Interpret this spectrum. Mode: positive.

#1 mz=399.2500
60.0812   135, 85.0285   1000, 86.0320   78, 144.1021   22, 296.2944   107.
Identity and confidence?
Ion formula C23H36NaO4+; adduct and structure open. This ion alone may not settle the call. Retention time: 369 s.
Annotated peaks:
85.0285 C4H5O2+

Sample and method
Source: Mus musculus
Acquired on: Q Exactive
Preparation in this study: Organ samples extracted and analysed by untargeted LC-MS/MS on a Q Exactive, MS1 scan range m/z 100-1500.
Sex: female
Material: lung
Study: ABX 3D Mouse Plates 22-28
Keywords: 3DMouse
